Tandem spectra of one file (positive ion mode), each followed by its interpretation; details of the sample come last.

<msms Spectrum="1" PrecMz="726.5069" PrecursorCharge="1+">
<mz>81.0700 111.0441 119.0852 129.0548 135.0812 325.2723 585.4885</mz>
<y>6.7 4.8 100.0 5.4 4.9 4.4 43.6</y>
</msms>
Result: Fragments are those of a phosphatidylethanolamine. Mass fits PE 35:4, C40H72NO8P, as [M+H]+. Retention 9.9 min. CE 30.
Peak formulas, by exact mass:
- 585.4885 C38H65O4+
- 325.2723 C20H37O3+
- 135.0812 C9H11O+
- 129.0548 C6H9O3+
- 119.0852 C9H11+
- 111.0441 C6H7O2+
- 81.0700 C6H9+

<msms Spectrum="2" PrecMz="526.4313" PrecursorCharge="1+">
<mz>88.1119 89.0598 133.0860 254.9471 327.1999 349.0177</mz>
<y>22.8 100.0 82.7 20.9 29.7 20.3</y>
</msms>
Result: The ion is C27H60NO8+. Class: Organooxygen compounds. (p = 0.98). Retention 9.9 min. CE 30.
Peak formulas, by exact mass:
- 327.1999 C14H31O8+

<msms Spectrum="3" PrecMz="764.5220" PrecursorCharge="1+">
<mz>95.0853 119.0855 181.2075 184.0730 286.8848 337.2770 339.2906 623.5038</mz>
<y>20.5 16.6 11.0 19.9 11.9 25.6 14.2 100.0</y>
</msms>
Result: The ion is C43H75NO8P+. Class: Glycerophospholipids. (p = 0.99). Retention 9.9 min. CE 30.
Peak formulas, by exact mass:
- 623.5038 C41H67O4+
- 339.2906 C24H37N+•
- 184.0730 C5H15NO4P+
- 119.0855 C9H11+
- 95.0853 C7H11+

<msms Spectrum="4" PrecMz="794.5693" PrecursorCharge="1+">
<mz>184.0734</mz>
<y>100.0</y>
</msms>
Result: C45H81NO8P+; most likely C45H80NO8P as [M+H]+. No structure assigned. Class: Glycerophospholipids. (p = 1.00). Retention 9.9 min. CE 30.
Peak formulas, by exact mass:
- 184.0734 C5H15NO4P+

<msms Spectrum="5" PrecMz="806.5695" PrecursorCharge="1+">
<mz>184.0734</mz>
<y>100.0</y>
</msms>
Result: [M+H]+ of PC 38:6, C46H80NO8P. (p = 0.96). Retention 9.9 min. CE 30.
Peak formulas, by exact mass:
- 184.0734 C5H15NO4P+

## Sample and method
Organism or sample type: Caenorhabditis elegans
Instrument: Thermo Orbitrap ID-X Tribrid
Study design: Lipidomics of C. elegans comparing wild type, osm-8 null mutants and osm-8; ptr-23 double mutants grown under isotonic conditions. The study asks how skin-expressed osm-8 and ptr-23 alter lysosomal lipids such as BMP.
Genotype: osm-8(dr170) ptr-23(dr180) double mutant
Time: day 1 adult
Method: positive mode lipidomics, C18
Material: whole worms (day 1 adults)
Medium: NGM plates with OP50, 51 mM NaCl
Data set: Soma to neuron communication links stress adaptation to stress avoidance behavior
